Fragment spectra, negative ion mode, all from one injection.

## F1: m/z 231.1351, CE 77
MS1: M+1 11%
(68.0119, 8)
(74.0250, 10) C2H4NO2-
(127.8376, 9)
(130.0876, 85) C6H12NO2-
(143.1191, 50) C7H15N2O-
(169.0982, 24) C8H13N2O2-
(187.1093, 100) C8H15N2O3-
(231.1346, 13) precursor
Result: Ion C10H19N2O4-, likely [M-H]- of C10H20N2O4; structure open. Class: Carboxylic acids and derivatives. It comes off at 297 s.
Chance of each structure for C10H20N2O4 [M-H]-: 0.30 Threonylleucine, CC(C)CC(NC(=O)C(N)C(C)O)C(=O)O; 0.20 Thr-Ile, CCC(C)C(NC(=O)C(N)C(C)O)C(=O)O; 0.50 other

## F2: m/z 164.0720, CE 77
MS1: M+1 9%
(72.0092, 48) C2H2NO2-
(91.0552, 11) C7H7- from *Cc1ccccc1
(103.0559, 19) C8H7-
(147.0456, 100) C9H7O2-
(164.0724, 69) precursor
Result: Phenylalanine, NC(Cc1ccccc1)C(=O)O; C9H11NO2, [M-H]-. No standard was run. Class: Carboxylic acids and derivatives. It comes off at 310 s.
Chance of each structure for C9H11NO2 [M-H]-: 0.97 Phenylalanine, NC(Cc1ccccc1)C(=O)O; 0.03 other

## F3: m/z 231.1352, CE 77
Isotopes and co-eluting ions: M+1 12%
(74.0249, 17) C2H4NO2-
(94.9415, 9)
(130.0874, 76) C6H12NO2-
(143.1193, 63) C7H15N2O-
(169.0986, 10) C8H13N2O2-
(187.1096, 100) C8H15N2O3-
Result: Ion C10H19N2O4-, likely [M-H]- of C10H20N2O4; structure open. It comes off at 305 s.
Chance of each structure for C10H20N2O4 [M-H]-: 0.30 Threonylleucine, CC(C)CC(NC(=O)C(N)C(C)O)C(=O)O; 0.20 Thr-Ile, CCC(C)C(NC(=O)C(N)C(C)O)C(=O)O; 0.50 other

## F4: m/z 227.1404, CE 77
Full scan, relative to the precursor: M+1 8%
(68.0510, 5) C4H6N-
(107.9407, 5)
(114.0940, 5)
(130.0878, 22) C6H12NO2-
(155.1194, 9) C8H15N2O-
(183.1506, 28) C10H19N2O-
(227.1405, 100) precursor
Result: The ion is C11H19N2O3-. It comes off at 315 s.

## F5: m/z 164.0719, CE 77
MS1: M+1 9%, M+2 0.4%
(72.0093, 43) C2H2NO2-
(91.0555, 7) C7H7- from *Cc1ccccc1
(103.0557, 5) C8H7-
(147.0455, 100) C9H7O2-
(164.0721, 67) precursor
Result: Phenylalanine, NC(Cc1ccccc1)C(=O)O; C9H11NO2, [M-H]-. No standard was run. Class: Carboxylic acids and derivatives. It comes off at 304 s.
Chance of each structure for C9H11NO2 [M-H]-: 0.97 Phenylalanine, NC(Cc1ccccc1)C(=O)O; 0.03 other

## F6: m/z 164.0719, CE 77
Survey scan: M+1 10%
(40.0194, 3)
(72.0093, 39) C2H2NO2-
(91.0557, 8) C7H7- from *Cc1ccccc1
(103.0557, 5) C8H7-
(147.0454, 100) C9H7O2-
(164.0722, 71) precursor
Result: Phenylalanine, NC(Cc1ccccc1)C(=O)O; C9H11NO2, [M-H]-. No standard was run. It comes off at 307 s.
Chance of each structure for C9H11NO2 [M-H]-: 0.97 Phenylalanine, NC(Cc1ccccc1)C(=O)O; 0.03 other

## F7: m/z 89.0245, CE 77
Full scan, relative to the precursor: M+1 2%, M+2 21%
(43.0190, 33) C2H3O-
(52.8943, 12)
(75.9898, 15)
(89.0246, 100) precursor
Result: The ion is C3H5O3-. It comes off at 328 s.

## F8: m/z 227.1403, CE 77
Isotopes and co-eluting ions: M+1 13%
(61.9890, 9)
(82.0301, 14) C4H4NO-
(114.0556, 9) C5H8NO2-
(127.0879, 17) C6H11N2O-
(130.0880, 18) C6H12NO2-
(136.1516, 6)
(183.1140, 50) C9H15N2O2-
(183.1505, 31) C10H19N2O-
(227.1407, 100) precursor
Result: The ion is C11H19N2O3-. Class: Carboxylic acids and derivatives. It comes off at 307 s.

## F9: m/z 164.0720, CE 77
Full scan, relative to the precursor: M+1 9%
(72.0092, 44) C2H2NO2-
(91.0555, 6) C7H7- from *Cc1ccccc1
(103.0554, 6) C8H7-
(147.0454, 100) C9H7O2-
(164.0720, 74) precursor
Result: Phenylalanine, NC(Cc1ccccc1)C(=O)O; C9H11NO2, [M-H]-. No standard was run. It comes off at 301 s.
Chance of each structure for C9H11NO2 [M-H]-: 0.97 Phenylalanine, NC(Cc1ccccc1)C(=O)O; 0.03 other

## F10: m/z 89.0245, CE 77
(43.0190, 47) C2H3O-
(65.0410, 13)
(75.0578, 12)
(89.0244, 100) precursor
Result: The ion is C3H5O3-. It comes off at 302 s.

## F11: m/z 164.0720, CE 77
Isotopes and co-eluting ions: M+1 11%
(72.0095, 48) C2H2NO2-
(91.0561, 13) C7H7- from *Cc1ccccc1
(147.0453, 100) C9H7O2-
(164.0728, 44) precursor
Result: Phenylalanine, NC(Cc1ccccc1)C(=O)O; C9H11NO2, [M-H]-. No standard was run. It comes off at 314 s.
Chance of each structure for C9H11NO2 [M-H]-: 0.97 Phenylalanine, NC(Cc1ccccc1)C(=O)O; 0.03 other

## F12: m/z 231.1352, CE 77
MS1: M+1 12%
(58.9252, 7)
(73.0409, 14) C2H5N2O-
(130.0878, 60) C6H12NO2-
(143.1188, 31) C7H15N2O-
(187.1091, 100) C8H15N2O3-
(208.0369, 6)
Result: Ion C10H19N2O4-, likely [M-H]- of C10H20N2O4; structure open. It comes off at 309 s.
Chance of each structure for C10H20N2O4 [M-H]-: 0.30 Threonylleucine, CC(C)CC(NC(=O)C(N)C(C)O)C(=O)O; 0.20 Thr-Ile, CCC(C)C(NC(=O)C(N)C(C)O)C(=O)O; 0.50 other

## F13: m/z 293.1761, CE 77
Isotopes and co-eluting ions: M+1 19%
(94.1021, 5)
(217.1569, 5)
(220.1467, 44) C14H20O2-•
(221.1551, 100) C14H21O2-
(236.1055, 57) C13H16O4-•
Result: Ion C17H25O4-, likely [M-H]- of C17H26O4; structure open. It comes off at 321 s.
Chance of each structure for C17H26O4 [M-H]-: 0.11 CC(C)(C)C1=CC(O)(CCC(=O)O)C=C(C(C)(C)C)C1=O; 0.08 (3,5-ditert-butyl-4-hydroxyphenyl) 3-hydroxypropanoate, CC(C)(C)c1cc(OC(=O)CCO)cc(C(C)(C)C)c1O; 0.81 other

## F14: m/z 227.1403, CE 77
(82.0301, 30) C4H4NO-
(84.0457, 5) C4H6NO-
(112.0411, 11) C5H6NO2-
(112.0773, 5) C6H10NO-
(116.0722, 12) C5H10NO2-
(127.0879, 26) C6H11N2O-
(130.0878, 12) C6H12NO2-
(134.0365, 4)
(155.1194, 9) C8H15N2O-
(183.1143, 100) C9H15N2O2-
(183.1492, 25)
(227.1406, 54) precursor
Result: The ion is C11H19N2O3-. It comes off at 304 s.

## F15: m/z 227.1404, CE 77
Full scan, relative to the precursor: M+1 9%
(64.0642, 6)
(130.0879, 17) C6H12NO2-
(155.1202, 9) C8H15N2O-
(183.1504, 44) C10H19N2O-
(227.1408, 100) precursor
Result: The ion is C11H19N2O3-. It comes off at 311 s.

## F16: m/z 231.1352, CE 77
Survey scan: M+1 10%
(51.9061, 11)
(73.0408, 11) C2H5N2O-
(78.0966, 9)
(130.0875, 71) C6H12NO2-
(143.1195, 45) C7H15N2O-
(187.1090, 100) C8H15N2O3-
(231.1350, 11) precursor
Result: Ion C10H19N2O4-, likely [M-H]- of C10H20N2O4; structure open. Class: Carboxylic acids and derivatives. It comes off at 301 s.
Chance of each structure for C10H20N2O4 [M-H]-: 0.30 Threonylleucine, CC(C)CC(NC(=O)C(N)C(C)O)C(=O)O; 0.20 Thr-Ile, CCC(C)C(NC(=O)C(N)C(C)O)C(=O)O; 0.50 other

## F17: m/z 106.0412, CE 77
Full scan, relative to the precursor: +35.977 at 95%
(41.0146, 45)
(59.9967, 31)
(65.0146, 25) C3HN2-
(106.0414, 100) precursor
Result: Ion C5H4N3-, likely [M-H]- of C5H5N3; structure open. It comes off at 311 s.

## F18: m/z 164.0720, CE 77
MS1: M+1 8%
(43.9289, 16)
(56.9656, 15)
(72.0092, 40) C2H2NO2-
(147.0454, 100) C9H7O2-
(164.0726, 44) precursor
Result: Ion C9H10NO2-, likely [M-H]- of C9H11NO2; structure open. It comes off at 322 s.
Chance of each structure for C9H11NO2 [M-H]-: 0.41 Phenylalanine, NC(Cc1ccccc1)C(=O)O; 0.59 other

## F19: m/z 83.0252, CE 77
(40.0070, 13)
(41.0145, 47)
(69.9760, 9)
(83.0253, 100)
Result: The ion is C3H3N2O-. It comes off at 308 s.
Chance of each structure for C3H4N2O [M-H]-: 0.28 1,3-Dihydroimidazol-2-one, O=c1[nH]cc[nH]1; 0.06 Cyanoacetamide, N#CCC(N)=O; 0.05 4H-1,3-oxazol-5-imine, N=C1CN=CO1; 0.61 other

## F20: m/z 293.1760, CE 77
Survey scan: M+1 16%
(58.9121, 5)
(71.0141, 5) C3H3O2-
(148.0528, 5)
(177.8842, 6)
(201.9971, 5)
(220.1467, 54) C14H20O2-•
(221.1550, 100) C14H21O2-
(236.1060, 59) C13H16O4-•
Result: Level 4: C15H22O2 | [M+CH3COO]-. It comes off at 325 s.

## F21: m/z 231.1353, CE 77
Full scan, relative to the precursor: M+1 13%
(61.9884, 31)
(73.0410, 26) C2H5N2O-
(130.0877, 100) C6H12NO2-
(143.1202, 51) C7H15N2O-
(187.1096, 95) C8H15N2O3-
(220.0745, 24)
Result: The ion is C10H19N2O4-. It comes off at 320 s.

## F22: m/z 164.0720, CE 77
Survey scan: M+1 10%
(45.9520, 13)
(72.0094, 48) C2H2NO2-
(96.0651, 13)
(103.0553, 17) C8H7-
(147.0454, 100) C9H7O2-
(154.1141, 14)
(164.0721, 41) precursor
Result: Phenylalanine, NC(Cc1ccccc1)C(=O)O; C9H11NO2, [M-H]-. No standard was run. It comes off at 318 s.
Chance of each structure for C9H11NO2 [M-H]-: 0.94 Phenylalanine, NC(Cc1ccccc1)C(=O)O; 0.06 other

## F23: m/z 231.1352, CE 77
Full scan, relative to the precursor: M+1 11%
(73.0409, 13) C2H5N2O-
(130.0875, 92) C6H12NO2-
(143.1196, 43) C7H15N2O-
(187.1093, 100) C8H15N2O3-
(231.1350, 12) precursor
Result: Ion C10H19N2O4-, likely [M-H]- of C10H20N2O4; structure open. It comes off at 312 s.
Chance of each structure for C10H20N2O4 [M-H]-: 0.30 Threonylleucine, CC(C)CC(NC(=O)C(N)C(C)O)C(=O)O; 0.20 Thr-Ile, CCC(C)C(NC(=O)C(N)C(C)O)C(=O)O; 0.50 other

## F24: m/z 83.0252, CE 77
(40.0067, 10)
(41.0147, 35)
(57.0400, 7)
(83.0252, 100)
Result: The ion is C3H3N2O-. It comes off at 312 s.
Chance of each structure for C3H4N2O [M-H]-: 0.28 1,3-Dihydroimidazol-2-one, O=c1[nH]cc[nH]1; 0.06 Cyanoacetamide, N#CCC(N)=O; 0.05 4H-1,3-oxazol-5-imine, N=C1CN=CO1; 0.61 other

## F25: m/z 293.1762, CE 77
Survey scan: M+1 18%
(192.1179, 9)
(193.1603, 4)
(220.1471, 55) C14H20O2-•
(221.1549, 100) C14H21O2-
(236.1058, 60) C13H16O4-•
(293.1769, 4) precursor
Result: Precursor ion composition C17H25O4-; no structure assigned. It comes off at 318 s.

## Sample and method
Species: Escherichia coli
Acquired on: Thermo Orbitrap Exploris 240
Dose: 4x MIC
Material: bacterial cell pellet
Strain: clinical isolate
Time: 4 h
Study: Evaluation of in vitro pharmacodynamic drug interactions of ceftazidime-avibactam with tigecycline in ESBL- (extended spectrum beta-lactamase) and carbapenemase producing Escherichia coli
